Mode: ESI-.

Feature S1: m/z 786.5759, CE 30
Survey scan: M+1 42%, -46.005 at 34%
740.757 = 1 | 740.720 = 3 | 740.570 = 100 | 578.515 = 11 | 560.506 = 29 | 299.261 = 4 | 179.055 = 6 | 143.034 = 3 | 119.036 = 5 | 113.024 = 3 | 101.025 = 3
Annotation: Ion formula C43H80NO11-; adduct and structure open. Retention 512 s.
Peak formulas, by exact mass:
- 119.036 C4H7O4-
- 179.055 C6H11O6-
- 560.506 C36H66NO3-
- 578.515 C36H68NO4-
- 740.570 C42H78NO9- (CH2O2 lost)

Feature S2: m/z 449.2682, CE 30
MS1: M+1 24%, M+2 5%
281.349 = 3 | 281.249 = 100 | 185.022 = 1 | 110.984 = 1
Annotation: Likely formula C22H43O7P ([M-H]-, ion C22H42O7P-). Retention 518 s.
Chance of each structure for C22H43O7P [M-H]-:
- CCCCCCCCC=CCCCCCCCC(=O)OCC(O)COP(=O)(O)OC: 0.47
- CCCCCCCCC=CCCCCCCCC(=O)OC(CO)COP(=O)(O)OC: 0.17
- (2-methoxy-3-phosphonooxypropyl) (Z)-octadec-9-enoate, CCCCCCCCC=CCCCCCCCC(=O)OCC(COP(=O)(O)O)OC: 0.04
- none of these: 0.32
Peak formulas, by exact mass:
- 281.249 C18H33O2- (C4H9O5P lost)

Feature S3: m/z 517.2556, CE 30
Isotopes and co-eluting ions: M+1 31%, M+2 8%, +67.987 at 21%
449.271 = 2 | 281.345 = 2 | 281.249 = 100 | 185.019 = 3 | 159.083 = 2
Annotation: Likely formula C22H43O7P ([M-H+HCOONa]-, ion C23H43NaO9P-). Class: Glycerophospholipids. This ion alone may not settle the call. Retention 520 s.
Peak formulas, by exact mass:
- 281.249 C18H33O2-

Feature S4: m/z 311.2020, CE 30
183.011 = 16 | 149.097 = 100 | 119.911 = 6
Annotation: Likely formula C21H28O2 ([M-H]-, ion C21H27O2-). Class: Benzene and substituted derivatives. Retention 546 s.
Peak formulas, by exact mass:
- 149.097 C10H13O- (C11H14O lost)

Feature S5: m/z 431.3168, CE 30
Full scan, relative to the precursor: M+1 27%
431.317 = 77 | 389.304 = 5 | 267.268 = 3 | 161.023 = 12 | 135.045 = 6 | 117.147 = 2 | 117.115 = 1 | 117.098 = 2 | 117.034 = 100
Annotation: Likely formula C27H44O4 ([M-H]-, ion C27H43O4-). Retention 548 s.
Peak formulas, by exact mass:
- 117.034 C8H5O-
- 135.045 C8H7O2-
- 161.023 C9H5O3-
- 389.304 C25H41O3- (C2H2O lost)
- 431.317 C27H43O4- precursor

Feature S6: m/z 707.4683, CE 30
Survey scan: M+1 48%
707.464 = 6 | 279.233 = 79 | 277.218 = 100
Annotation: Likely formula C40H69O8P ([M-H]-, ion C40H68O8P-). Retention 552 s.
Chance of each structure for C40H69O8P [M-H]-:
- CCCCCC=CCC=CCC=CCCCCC(=O)OCC(COP(=O)(O)OC)OC(=O)CCCCCCCC=CCC=CCCCCC (in silico): 0.16
- none of these: 0.84
Peak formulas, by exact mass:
- 277.218 C18H29O2-
- 279.233 C18H31O2-
- 707.464 C40H68O8P- precursor

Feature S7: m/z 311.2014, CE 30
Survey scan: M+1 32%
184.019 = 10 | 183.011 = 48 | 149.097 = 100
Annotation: Likely formula C21H28O2 ([M-H]-, ion C21H27O2-). Class: Benzene and substituted derivatives. Retention 602 s.
Chance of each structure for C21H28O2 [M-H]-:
- 4-tert-butyl-2-[(5-tert-butyl-2-hydroxyphenyl)methyl]phenol, CC(C)(C)c1ccc(O)c(Cc2cc(C(C)(C)C)ccc2O)c1: 0.11
- Cc1ccc(C(C)C)c(O)c1Cc1c(C)ccc(C(C)C)c1O: 0.09
- 2-tert-butyl-6-[(3-tert-butyl-2-hydroxyphenyl)methyl]phenol, CC(C)(C)c1cccc(Cc2cccc(C(C)(C)C)c2O)c1O: 0.05
- 4-butan-2-yl-2-[(5-butan-2-yl-2-hydroxyphenyl)methyl]phenol, CCC(C)c1ccc(O)c(Cc2cc(C(C)CC)ccc2O)c1: 0.04
- Cc1cc(Cc2cc(C)c(C(C)C)cc2O)c(O)cc1C(C)C: 0.03
- none of these: 0.68
Peak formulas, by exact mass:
- 149.097 C10H13O- (C11H14O lost)

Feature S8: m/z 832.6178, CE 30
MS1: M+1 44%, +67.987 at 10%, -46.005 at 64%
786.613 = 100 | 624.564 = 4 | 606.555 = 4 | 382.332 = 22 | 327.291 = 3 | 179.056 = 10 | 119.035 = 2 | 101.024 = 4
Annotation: Ion formula C45H86NO12-; adduct and structure open. Retention 603 s.
Peak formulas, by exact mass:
- 179.056 C6H11O6-
- 382.332 C23H44NO3-
- 786.613 C44H84NO10- (CH2O2 lost)

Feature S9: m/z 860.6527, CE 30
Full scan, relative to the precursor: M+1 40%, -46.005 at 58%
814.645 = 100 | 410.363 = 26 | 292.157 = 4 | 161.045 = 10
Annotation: Ion formula C47H90NO12-; adduct and structure open. Class: Sphingolipids. Retention 621 s.
Peak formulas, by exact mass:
- 161.045 C6H9O5-
- 410.363 C25H48NO3-
- 814.645 C46H88NO10- (CH2O2 lost)

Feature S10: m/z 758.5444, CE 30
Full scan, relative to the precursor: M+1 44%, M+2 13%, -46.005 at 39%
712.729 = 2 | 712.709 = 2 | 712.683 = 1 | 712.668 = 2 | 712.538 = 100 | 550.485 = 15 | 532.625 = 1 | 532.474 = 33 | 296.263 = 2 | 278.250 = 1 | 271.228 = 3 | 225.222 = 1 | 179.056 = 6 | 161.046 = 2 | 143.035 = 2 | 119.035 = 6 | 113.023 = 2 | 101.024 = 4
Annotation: Ion formula C41H76NO11-; adduct and structure open. Retention 625 s.
Peak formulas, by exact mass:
- 119.035 C4H7O4-
- 179.056 C6H11O6-
- 532.474 C34H62NO3-
- 550.485 C34H64NO4-
- 712.538 C40H74NO9- (CH2O2 lost)

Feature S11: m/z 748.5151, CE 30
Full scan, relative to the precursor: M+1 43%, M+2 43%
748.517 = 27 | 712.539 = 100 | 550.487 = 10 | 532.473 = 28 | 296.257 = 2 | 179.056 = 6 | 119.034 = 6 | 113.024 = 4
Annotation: Likely formula C40H75NO9 ([M+Cl]-, ion C40H75ClNO9-). Retention 626 s.
Peak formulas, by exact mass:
- 119.034 C4H7O4-
- 179.056 C6H11O6-
- 532.473 C34H62NO3-
- 712.539 C40H74NO9- (HCl lost)
- 748.517 C40H75ClNO9- precursor

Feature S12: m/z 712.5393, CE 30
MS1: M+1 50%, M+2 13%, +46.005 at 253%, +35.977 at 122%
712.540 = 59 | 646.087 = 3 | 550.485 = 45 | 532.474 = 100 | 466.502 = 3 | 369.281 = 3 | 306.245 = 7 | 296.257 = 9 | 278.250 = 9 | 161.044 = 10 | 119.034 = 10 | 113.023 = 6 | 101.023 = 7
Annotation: Ion formula C40H74NO9-; adduct and structure open. Retention 626 s.
Peak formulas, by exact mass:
- 119.034 C4H7O4-
- 278.250 C18H32NO-
- 296.257 C18H34NO2-
- 306.245 C19H32NO2-
- 532.474 C34H62NO3- (C6H12O6 lost)
- 550.485 C34H64NO4- (C6H10O5 lost)
- 712.540 C40H74NO9- precursor

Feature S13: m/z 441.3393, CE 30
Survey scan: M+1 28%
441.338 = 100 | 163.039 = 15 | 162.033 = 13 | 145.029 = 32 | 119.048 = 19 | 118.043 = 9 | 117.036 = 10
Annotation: Likely formula C29H46O3 ([M-H]-, ion C29H45O3-). Retention 648 s.
Chance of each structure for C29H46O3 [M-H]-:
- CCCCCCCCC=CCCCCCCCCCCOC(=O)C=Cc1ccc(O)cc1 (in silico): 0.12
- none of these: 0.88
Peak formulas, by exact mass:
- 118.043 C8H6O-•
- 145.029 C9H5O2-
- 162.033 C9H6O3-•
- 441.338 C29H45O3- precursor

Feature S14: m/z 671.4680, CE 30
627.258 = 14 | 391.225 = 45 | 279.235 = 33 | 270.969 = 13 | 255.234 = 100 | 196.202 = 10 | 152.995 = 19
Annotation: phosphatidic acid; PA 16:0_18:2; C37H69O8P; [M-H]-. Retention 652 s.
Peak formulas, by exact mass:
- 255.234 C16H31O2-
- 391.225 C19H36O6P-

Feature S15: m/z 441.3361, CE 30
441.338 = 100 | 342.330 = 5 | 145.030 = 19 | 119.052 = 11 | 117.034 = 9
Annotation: Likely formula C29H46O3 ([M-H]-, ion C29H45O3-). Retention 671 s.
Chance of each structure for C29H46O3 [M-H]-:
- CCCCCCCCC=CCCCCCCCCCCOC(=O)C=Cc1ccc(O)cc1 (in silico): 0.12
- none of these: 0.88
Peak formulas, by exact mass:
- 117.034 C8H5O-
- 145.030 C9H5O2-
- 342.330 C25H42-•
- 441.338 C29H45O3- precursor

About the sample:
Organism: Ipomoea batatas
Instrument: Shimadzu LCMS-9030
Preparation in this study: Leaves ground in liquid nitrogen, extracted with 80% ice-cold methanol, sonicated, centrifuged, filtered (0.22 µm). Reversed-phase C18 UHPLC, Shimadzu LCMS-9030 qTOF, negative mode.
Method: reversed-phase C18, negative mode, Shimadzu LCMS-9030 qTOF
Material: leaves
Strain: Jane
Extract: 80% methanol
Dataset: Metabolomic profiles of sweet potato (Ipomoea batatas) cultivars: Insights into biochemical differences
